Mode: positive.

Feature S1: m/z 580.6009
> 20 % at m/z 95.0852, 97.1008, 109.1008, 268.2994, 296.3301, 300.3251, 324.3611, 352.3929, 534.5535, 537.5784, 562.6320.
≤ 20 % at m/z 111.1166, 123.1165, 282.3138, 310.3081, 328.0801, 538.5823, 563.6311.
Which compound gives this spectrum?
C38H78NO2+; most likely C38H77NO2 as [M+H]+. No structure assigned. Eluted at 65.2 min.
Assigned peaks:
  m/z 95.0852 C7H11+
  m/z 97.1008 C7H13+
  m/z 109.1008 C8H13+
  m/z 111.1166 C8H15+
  m/z 123.1165 C9H15+
  m/z 268.2994 C18H38N+
  m/z 282.3138 C19H40N+
  m/z 296.3301 C20H42N+
  m/z 300.3251 C19H42NO+
  m/z 310.3081 C20H40NO+
  m/z 324.3611 C22H46N+
  m/z 352.3929 C24H50N+

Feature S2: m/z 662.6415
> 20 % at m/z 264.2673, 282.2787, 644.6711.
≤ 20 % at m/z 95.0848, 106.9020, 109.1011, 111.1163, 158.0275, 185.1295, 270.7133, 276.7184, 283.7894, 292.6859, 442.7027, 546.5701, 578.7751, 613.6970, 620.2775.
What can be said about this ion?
Fragments are those of a ceramide. Mass fits Cer 18:1;O2/25:1, C43H83NO3, as [M+H]+. Eluted at 65.3 min.
Assigned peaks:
  m/z 95.0848 C7H11+
  m/z 109.1011 C8H13+
  m/z 111.1163 C8H15+
  m/z 264.2673 C18H34N+
  m/z 282.2787 C18H36NO+

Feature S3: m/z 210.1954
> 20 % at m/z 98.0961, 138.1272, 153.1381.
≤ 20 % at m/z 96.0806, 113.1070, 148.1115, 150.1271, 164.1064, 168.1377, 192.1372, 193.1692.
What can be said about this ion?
C12H24N3+; most likely C12H23N3 as [M+H]+. No structure assigned. Eluted at 64.5 min.
Assigned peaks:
  m/z 96.0806 C6H10N+ (C6H14N2 lost)
  m/z 98.0961 C6H12N+ (C6H12N2 lost)
  m/z 113.1070 C6H13N2+ (C6H11N lost)
  m/z 138.1272 C9H16N+ (C3H8N2 lost)
  m/z 150.1271 C10H16N+ (C2H8N2 lost)
  m/z 153.1381 C9H17N2+ (C3H7N lost)
  m/z 193.1692 C12H21N2+ (NH3 lost)

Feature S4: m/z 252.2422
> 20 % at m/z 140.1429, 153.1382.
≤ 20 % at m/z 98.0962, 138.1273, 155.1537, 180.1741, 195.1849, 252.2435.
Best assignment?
C15H30N3+; most likely C15H29N3 as [M+H]+. No structure assigned. Eluted at 64.3 min.
Assigned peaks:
  m/z 98.0962 C6H12N+ (C9H18N2 lost)
  m/z 138.1273 C9H16N+ (C6H14N2 lost)
  m/z 140.1429 C9H18N+ (C6H12N2 lost)
  m/z 153.1382 C9H17N2+ (C6H13N lost)
  m/z 155.1537 C9H19N2+ (C6H11N lost)
  m/z 180.1741 C12H22N+ (C3H8N2 lost)
  m/z 195.1849 C12H23N2+ (C3H7N lost)
  m/z 252.2435 C15H30N3+ precursor

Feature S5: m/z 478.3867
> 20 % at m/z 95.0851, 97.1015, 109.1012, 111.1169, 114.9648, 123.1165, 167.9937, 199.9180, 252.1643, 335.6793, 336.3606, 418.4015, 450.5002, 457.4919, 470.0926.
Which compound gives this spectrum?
The ion is C29H52NO4+. Eluted at 67.3 min.
Ranked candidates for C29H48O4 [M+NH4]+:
  COC1=C(OC)C(=O)C(CC=C(C)CCCC(C)CCCC(C)CCCC(C)C)=C(C)C1=O: 0.13
  COC(=O)CCC1(C)C(C(=O)OC)=CCC2C1CCC1(C)C(C(C)CCCC(C)C)CCC21: 0.05
  none of these: 0.82
Assigned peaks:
  m/z 95.0851 C7H11+
  m/z 97.1015 C7H13+
  m/z 109.1012 C8H13+
  m/z 111.1169 C8H15+
  m/z 123.1165 C9H15+
  m/z 336.3606 C23H46N+ (C6H6O4 lost)

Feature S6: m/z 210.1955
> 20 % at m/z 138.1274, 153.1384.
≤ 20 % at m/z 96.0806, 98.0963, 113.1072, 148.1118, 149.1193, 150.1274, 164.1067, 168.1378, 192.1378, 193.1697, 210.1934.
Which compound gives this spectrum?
C12H24N3+; most likely C12H23N3 as [M+H]+. No structure assigned. Eluted at 66.6 min.
Assigned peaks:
  m/z 96.0806 C6H10N+ (C6H14N2 lost)
  m/z 98.0963 C6H12N+ (C6H12N2 lost)
  m/z 113.1072 C6H13N2+ (C6H11N lost)
  m/z 138.1274 C9H16N+ (C3H8N2 lost)
  m/z 150.1274 C10H16N+ (C2H8N2 lost)
  m/z 153.1384 C9H17N2+ (C3H7N lost)
  m/z 193.1697 C12H21N2+ (NH3 lost)
  m/z 210.1934 C12H24N3+ precursor

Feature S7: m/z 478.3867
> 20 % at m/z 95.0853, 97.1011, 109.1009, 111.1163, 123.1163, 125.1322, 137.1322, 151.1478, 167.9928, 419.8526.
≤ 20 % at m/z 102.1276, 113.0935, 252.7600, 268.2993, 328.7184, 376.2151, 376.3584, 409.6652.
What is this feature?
The ion is C29H52NO4+. Eluted at 68.9 min.
Assigned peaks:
  m/z 95.0853 C7H11+
  m/z 97.1011 C7H13+
  m/z 102.1276 C6H16N+
  m/z 109.1009 C8H13+
  m/z 111.1163 C8H15+
  m/z 123.1163 C9H15+
  m/z 125.1322 C9H17+
  m/z 137.1322 C10H17+
  m/z 151.1478 C11H19+
  m/z 268.2993 C18H38N+
  m/z 376.3584 C25H46NO+ (C4H6O3 lost)

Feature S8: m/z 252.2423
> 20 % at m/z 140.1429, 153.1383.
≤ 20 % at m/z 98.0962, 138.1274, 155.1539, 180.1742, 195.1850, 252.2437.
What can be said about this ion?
C15H30N3+; most likely C15H29N3 as [M+H]+. No structure assigned. Eluted at 65.4 min.
Assigned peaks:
  m/z 98.0962 C6H12N+ (C9H18N2 lost)
  m/z 138.1274 C9H16N+ (C6H14N2 lost)
  m/z 140.1429 C9H18N+ (C6H12N2 lost)
  m/z 153.1383 C9H17N2+ (C6H13N lost)
  m/z 155.1539 C9H19N2+ (C6H11N lost)
  m/z 180.1742 C12H22N+ (C3H8N2 lost)
  m/z 195.1850 C12H23N2+ (C3H7N lost)
  m/z 252.2437 C15H30N3+ precursor

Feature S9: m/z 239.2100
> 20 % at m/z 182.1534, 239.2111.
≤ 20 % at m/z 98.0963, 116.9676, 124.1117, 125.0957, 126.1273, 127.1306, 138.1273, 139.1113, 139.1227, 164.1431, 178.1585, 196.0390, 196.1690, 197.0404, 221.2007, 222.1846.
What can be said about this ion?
C14H27N2O+; most likely C14H26N2O as [M+H]+. No structure assigned. Eluted at 68.3 min.
Assigned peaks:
  m/z 98.0963 C6H12N+ (C8H15NO lost)
  m/z 124.1117 C8H14N+ (C6H13NO lost)
  m/z 125.0957 C8H13O+ (C6H14N2 lost)
  m/z 126.1273 C8H16N+ (C6H11NO lost)
  m/z 138.1273 C9H16N+ (C5H11NO lost)
  m/z 139.1113 C9H15O+ (C5H12N2 lost)
  m/z 139.1227 C8H15N2+ (C6H12O lost)
  m/z 164.1431 C11H18N+ (C3H9NO lost)
  m/z 178.1585 C12H20N+ (C2H7NO lost)
  m/z 182.1534 C11H20NO+ (C3H7N lost)
  m/z 196.1690 C12H22NO+ (C2H5N lost)
  m/z 221.2007 C14H25N2+ (H2O lost)
  m/z 222.1846 C14H24NO+ (NH3 lost)
  m/z 239.2111 C14H27N2O+ precursor

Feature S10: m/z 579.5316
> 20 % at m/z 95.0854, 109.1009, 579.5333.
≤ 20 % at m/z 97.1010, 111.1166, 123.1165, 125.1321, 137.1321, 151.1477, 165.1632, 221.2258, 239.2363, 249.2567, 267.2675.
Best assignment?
The ion is C37H71O4+. Likely class: Glycerolipids. Eluted at 64.0 min.
Assigned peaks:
  m/z 95.0854 C7H11+
  m/z 97.1010 C7H13+
  m/z 109.1009 C8H13+
  m/z 111.1166 C8H15+
  m/z 123.1165 C9H15+
  m/z 125.1321 C9H17+
  m/z 137.1321 C10H17+
  m/z 151.1477 C11H19+
  m/z 165.1632 C12H21+
  m/z 221.2258 C16H29+
  m/z 239.2363 C16H31O+
  m/z 249.2567 C18H33+
  m/z 267.2675 C18H35O+
  m/z 579.5333 C37H71O4+ precursor

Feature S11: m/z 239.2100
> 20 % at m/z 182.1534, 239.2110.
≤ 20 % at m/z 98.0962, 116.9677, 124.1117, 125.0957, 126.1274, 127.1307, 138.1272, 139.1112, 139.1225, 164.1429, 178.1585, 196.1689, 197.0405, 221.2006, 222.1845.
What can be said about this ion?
C14H27N2O+; most likely C14H26N2O as [M+H]+. No structure assigned. Eluted at 64.7 min.
Assigned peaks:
  m/z 98.0962 C6H12N+ (C8H15NO lost)
  m/z 124.1117 C8H14N+ (C6H13NO lost)
  m/z 125.0957 C8H13O+ (C6H14N2 lost)
  m/z 126.1274 C8H16N+ (C6H11NO lost)
  m/z 138.1272 C9H16N+ (C5H11NO lost)
  m/z 139.1112 C9H15O+ (C5H12N2 lost)
  m/z 139.1225 C8H15N2+ (C6H12O lost)
  m/z 164.1429 C11H18N+ (C3H9NO lost)
  m/z 178.1585 C12H20N+ (C2H7NO lost)
  m/z 182.1534 C11H20NO+ (C3H7N lost)
  m/z 196.1689 C12H22NO+ (C2H5N lost)
  m/z 221.2006 C14H25N2+ (H2O lost)
  m/z 222.1845 C14H24NO+ (NH3 lost)
  m/z 239.2110 C14H27N2O+ precursor

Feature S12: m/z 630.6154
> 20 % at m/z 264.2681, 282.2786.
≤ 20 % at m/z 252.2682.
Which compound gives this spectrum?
[M+H-H2O]+ of Cer 18:1;O2/24:1, C42H81NO3 (rule-based lipid annotation). Eluted at 64.3 min.
Assigned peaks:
  m/z 252.2682 C17H34N+
  m/z 264.2681 C18H34N+
  m/z 282.2786 C18H36NO+

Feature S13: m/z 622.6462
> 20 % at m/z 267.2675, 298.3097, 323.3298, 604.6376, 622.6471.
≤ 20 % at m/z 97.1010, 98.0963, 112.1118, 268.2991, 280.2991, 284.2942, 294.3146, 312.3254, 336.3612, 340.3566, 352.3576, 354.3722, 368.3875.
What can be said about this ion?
C41H84NO2+; most likely C41H83NO2 as [M+H]+. No structure assigned. Eluted at 66.8 min.
Assigned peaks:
  m/z 97.1010 C7H13+
  m/z 98.0963 C6H12N+
  m/z 112.1118 C7H14N+
  m/z 267.2675 C18H35O+
  m/z 268.2991 C18H38N+
  m/z 280.2991 C19H38N+
  m/z 284.2942 C18H38NO+
  m/z 294.3146 C20H40N+
  m/z 298.3097 C19H40NO+
  m/z 312.3254 C20H42NO+
  m/z 323.3298 C22H43O+
  m/z 336.3612 C23H46N+
  m/z 340.3566 C22H46NO+
  m/z 352.3576 C23H46NO+
  m/z 354.3722 C23H48NO+
  m/z 368.3875 C24H50NO+
  m/z 604.6376 C41H82NO+ (H2O lost)
  m/z 622.6471 C41H84NO2+ precursor

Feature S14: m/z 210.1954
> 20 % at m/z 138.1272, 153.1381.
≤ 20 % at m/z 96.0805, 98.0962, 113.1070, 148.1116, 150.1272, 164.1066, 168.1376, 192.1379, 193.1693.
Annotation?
C12H24N3+; most likely C12H23N3 as [M+H]+. No structure assigned. Eluted at 68.7 min.
Assigned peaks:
  m/z 96.0805 C6H10N+ (C6H14N2 lost)
  m/z 98.0962 C6H12N+ (C6H12N2 lost)
  m/z 113.1070 C6H13N2+ (C6H11N lost)
  m/z 138.1272 C9H16N+ (C3H8N2 lost)
  m/z 150.1272 C10H16N+ (C2H8N2 lost)
  m/z 153.1381 C9H17N2+ (C3H7N lost)
  m/z 193.1693 C12H21N2+ (NH3 lost)

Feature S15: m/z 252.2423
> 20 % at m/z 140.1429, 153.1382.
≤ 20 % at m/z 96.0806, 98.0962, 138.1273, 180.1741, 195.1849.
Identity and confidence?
C15H30N3+; most likely C15H29N3 as [M+H]+. No structure assigned. Eluted at 67.9 min.
Assigned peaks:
  m/z 96.0806 C6H10N+ (C9H20N2 lost)
  m/z 98.0962 C6H12N+ (C9H18N2 lost)
  m/z 138.1273 C9H16N+ (C6H14N2 lost)
  m/z 140.1429 C9H18N+ (C6H12N2 lost)
  m/z 153.1382 C9H17N2+ (C6H13N lost)
  m/z 180.1741 C12H22N+ (C3H8N2 lost)
  m/z 195.1849 C12H23N2+ (C3H7N lost)

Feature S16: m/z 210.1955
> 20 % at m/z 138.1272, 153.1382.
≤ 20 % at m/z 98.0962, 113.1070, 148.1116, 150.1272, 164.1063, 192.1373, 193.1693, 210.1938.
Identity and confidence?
C12H24N3+; most likely C12H23N3 as [M+H]+. No structure assigned. Eluted at 63.4 min.
Assigned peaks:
  m/z 98.0962 C6H12N+ (C6H12N2 lost)
  m/z 113.1070 C6H13N2+ (C6H11N lost)
  m/z 138.1272 C9H16N+ (C3H8N2 lost)
  m/z 150.1272 C10H16N+ (C2H8N2 lost)
  m/z 153.1382 C9H17N2+ (C3H7N lost)
  m/z 193.1693 C12H21N2+ (NH3 lost)
  m/z 210.1938 C12H24N3+ precursor

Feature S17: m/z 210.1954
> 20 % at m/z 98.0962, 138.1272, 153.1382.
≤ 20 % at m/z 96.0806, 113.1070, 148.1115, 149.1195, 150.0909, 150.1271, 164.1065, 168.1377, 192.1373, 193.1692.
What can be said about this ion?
C12H24N3+; most likely C12H23N3 as [M+H]+. No structure assigned. Eluted at 65.5 min.
Assigned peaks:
  m/z 96.0806 C6H10N+ (C6H14N2 lost)
  m/z 98.0962 C6H12N+ (C6H12N2 lost)
  m/z 113.1070 C6H13N2+ (C6H11N lost)
  m/z 138.1272 C9H16N+ (C3H8N2 lost)
  m/z 150.1271 C10H16N+ (C2H8N2 lost)
  m/z 153.1382 C9H17N2+ (C3H7N lost)
  m/z 193.1692 C12H21N2+ (NH3 lost)

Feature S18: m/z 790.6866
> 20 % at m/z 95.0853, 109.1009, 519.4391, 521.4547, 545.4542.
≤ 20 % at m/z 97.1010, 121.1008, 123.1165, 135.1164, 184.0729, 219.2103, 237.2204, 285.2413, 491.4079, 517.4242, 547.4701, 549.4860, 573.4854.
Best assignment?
triacylglycerol; TG 46:3; C49H88O6; [M+NH4]+. Eluted at 68.8 min.
Assigned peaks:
  m/z 95.0853 C7H11+
  m/z 97.1010 C7H13+
  m/z 109.1009 C8H13+
  m/z 121.1008 C9H13+
  m/z 123.1165 C9H15+
  m/z 135.1164 C10H15+
  m/z 219.2103 C16H27+
  m/z 237.2204 C16H29O+
  m/z 285.2413 C17H33O3+
  m/z 491.4079 C31H55O4+
  m/z 517.4242 C33H57O4+
  m/z 519.4391 C33H59O4+
  m/z 521.4547 C33H61O4+
  m/z 545.4542 C35H61O4+
  m/z 547.4701 C35H63O4+
  m/z 549.4860 C35H65O4+
  m/z 573.4854 C37H65O4+

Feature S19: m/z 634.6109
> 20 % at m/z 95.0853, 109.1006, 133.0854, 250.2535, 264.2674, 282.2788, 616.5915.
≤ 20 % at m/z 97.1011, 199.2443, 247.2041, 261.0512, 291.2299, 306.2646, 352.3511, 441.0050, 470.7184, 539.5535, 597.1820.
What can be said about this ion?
Level 3: Cer 18:1;O2/23:1 | C41H79NO3 | [M+H]+. Eluted at 63.6 min.
Assigned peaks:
  m/z 95.0853 C7H11+
  m/z 97.1011 C7H13+
  m/z 109.1006 C8H13+
  m/z 247.2041 C17H27O+
  m/z 250.2535 C17H32N+
  m/z 264.2674 C18H34N+
  m/z 282.2788 C18H36NO+
  m/z 291.2299 C19H31O2+
  m/z 539.5535 C39H71+ (C2H9NO3 lost)

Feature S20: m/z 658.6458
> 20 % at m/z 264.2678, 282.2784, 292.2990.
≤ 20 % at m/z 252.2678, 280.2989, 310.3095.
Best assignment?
The ion is C44H84NO2+. Likely class: Sphingolipids. Eluted at 66.0 min.
Assigned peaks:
  m/z 252.2678 C17H34N+
  m/z 264.2678 C18H34N+
  m/z 280.2989 C19H38N+
  m/z 282.2784 C18H36NO+
  m/z 292.2990 C20H38N+
  m/z 310.3095 C20H40NO+

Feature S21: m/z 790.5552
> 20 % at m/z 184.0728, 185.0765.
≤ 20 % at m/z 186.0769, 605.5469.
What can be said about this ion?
C42H81NO10P+; most likely C42H80NO10P as [M+H]+. No structure assigned. Likely class: Glycerophospholipids. Eluted at 66.3 min.
Assigned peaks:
  m/z 184.0728 C5H15NO4P+
  m/z 605.5469 C39H73O4+ (C3H8NO6P lost)

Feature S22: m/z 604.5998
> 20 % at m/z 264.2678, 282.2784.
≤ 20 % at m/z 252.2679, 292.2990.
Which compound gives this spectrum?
Head-group and chain ions give ceramide: Cer 18:1;O2/22:0, C40H79NO3, [M+H-H2O]+. Double-bond positions are not determined. Eluted at 64.4 min.
Assigned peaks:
  m/z 252.2679 C17H34N+
  m/z 264.2678 C18H34N+
  m/z 282.2784 C18H36NO+
  m/z 292.2990 C20H38N+

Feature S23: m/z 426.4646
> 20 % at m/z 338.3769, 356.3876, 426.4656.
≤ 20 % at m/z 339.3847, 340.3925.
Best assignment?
The ion is C28H60NO+. Likely class: Organonitrogen compounds. Eluted at 68.6 min.
Assigned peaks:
  m/z 338.3769 C23H48N+ (C5H12O lost)
  m/z 340.3925 C23H50N+ (C5H10O lost)
  m/z 356.3876 C23H50NO+ (C5H10 lost)
  m/z 426.4656 C28H60NO+ precursor

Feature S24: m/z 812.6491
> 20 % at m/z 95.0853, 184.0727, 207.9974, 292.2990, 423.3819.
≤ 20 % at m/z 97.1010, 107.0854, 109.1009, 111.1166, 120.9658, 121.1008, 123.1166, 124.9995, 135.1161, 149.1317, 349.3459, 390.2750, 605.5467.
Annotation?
The ion is C47H91NO7P+. Likely class: Glycerophospholipids. Eluted at 65.3 min.
Assigned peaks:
  m/z 95.0853 C7H11+
  m/z 97.1010 C7H13+
  m/z 107.0854 C8H11+
  m/z 109.1009 C8H13+
  m/z 111.1166 C8H15+
  m/z 121.1008 C9H13+
  m/z 123.1166 C9H15+
  m/z 124.9995 C2H6O4P+
  m/z 135.1161 C10H15+
  m/z 149.1317 C11H17+
  m/z 184.0727 C5H15NO4P+
  m/z 292.2990 C20H38N+
  m/z 349.3459 C24H45O+
  m/z 390.2750 C20H41NO4P+
  m/z 423.3819 C27H51O3+
  m/z 605.5467 C39H73O4+

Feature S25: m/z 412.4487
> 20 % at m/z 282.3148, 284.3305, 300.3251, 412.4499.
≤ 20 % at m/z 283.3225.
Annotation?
C27H58NO+; most likely C27H58NO as [M]+. No structure assigned. Likely class: Organonitrogen compounds. Eluted at 67.3 min.
Assigned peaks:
  m/z 282.3148 C19H40N+ (C8H18O lost)
  m/z 284.3305 C19H42N+ (C8H16O lost)
  m/z 300.3251 C19H42NO+ (C8H16 lost)
  m/z 412.4499 C27H58NO+ precursor

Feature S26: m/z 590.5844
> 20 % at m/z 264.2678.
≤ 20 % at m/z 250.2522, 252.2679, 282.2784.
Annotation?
Lipid: Cer 18:1;O2/21:0 (C39H77NO3, [M+H-H2O]+). Eluted at 63.6 min.
Assigned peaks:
  m/z 250.2522 C17H32N+
  m/z 252.2679 C17H34N+
  m/z 264.2678 C18H34N+
  m/z 282.2784 C18H36NO+

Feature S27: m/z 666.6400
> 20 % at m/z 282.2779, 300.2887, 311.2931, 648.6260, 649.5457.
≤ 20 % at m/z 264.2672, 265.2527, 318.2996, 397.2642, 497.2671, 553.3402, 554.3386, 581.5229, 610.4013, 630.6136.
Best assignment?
C42H84NO4+; most likely C42H83NO4 as [M+H]+. No structure assigned. Likely class: Sphingolipids. Eluted at 65.2 min.
Assigned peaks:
  m/z 264.2672 C18H34N+
  m/z 265.2527 C18H33O+
  m/z 282.2779 C18H36NO+
  m/z 300.2887 C18H38NO2+
  m/z 311.2931 C20H39O2+
  m/z 318.2996 C18H40NO3+
  m/z 630.6136 C42H80NO2+ (2 H2O lost)
  m/z 648.6260 C42H82NO3+ (H2O lost)

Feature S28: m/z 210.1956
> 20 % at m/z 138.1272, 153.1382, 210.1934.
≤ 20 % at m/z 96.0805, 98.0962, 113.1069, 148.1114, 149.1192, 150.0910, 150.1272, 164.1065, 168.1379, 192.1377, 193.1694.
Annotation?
C12H24N3+; most likely C12H23N3 as [M+H]+. No structure assigned. Eluted at 67.6 min.
Assigned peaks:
  m/z 96.0805 C6H10N+ (C6H14N2 lost)
  m/z 98.0962 C6H12N+ (C6H12N2 lost)
  m/z 113.1069 C6H13N2+ (C6H11N lost)
  m/z 138.1272 C9H16N+ (C3H8N2 lost)
  m/z 150.1272 C10H16N+ (C2H8N2 lost)
  m/z 153.1382 C9H17N2+ (C3H7N lost)
  m/z 193.1694 C12H21N2+ (NH3 lost)

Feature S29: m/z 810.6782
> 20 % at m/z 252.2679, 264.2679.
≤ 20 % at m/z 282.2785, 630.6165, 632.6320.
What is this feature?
hexosylceramide; HexCer 18:1;O2/24:1; C48H91NO8; [M+H]+. Double-bond positions are not determined. Eluted at 63.5 min.
Assigned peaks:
  m/z 252.2679 C17H34N+
  m/z 264.2679 C18H34N+
  m/z 282.2785 C18H36NO+
  m/z 630.6165 C42H80NO2+ (C6H12O6 lost)
  m/z 632.6320 C42H82NO2+ (C6H10O6 lost)

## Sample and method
Organism or sample type: Homo sapiens
Mass spectrometer: LTQ Orbitrap Velos
Study design: Primary human airway epithelial cells were infected with icMERS-CoV or mock-infected and collected over a time course (0 to 48 h) for lipidomics. The design allows comparison of infected versus mock cells at matched time points.
Time: 12 h
Material: primary human airway epithelial cells
Treatment: mock infection
Extract: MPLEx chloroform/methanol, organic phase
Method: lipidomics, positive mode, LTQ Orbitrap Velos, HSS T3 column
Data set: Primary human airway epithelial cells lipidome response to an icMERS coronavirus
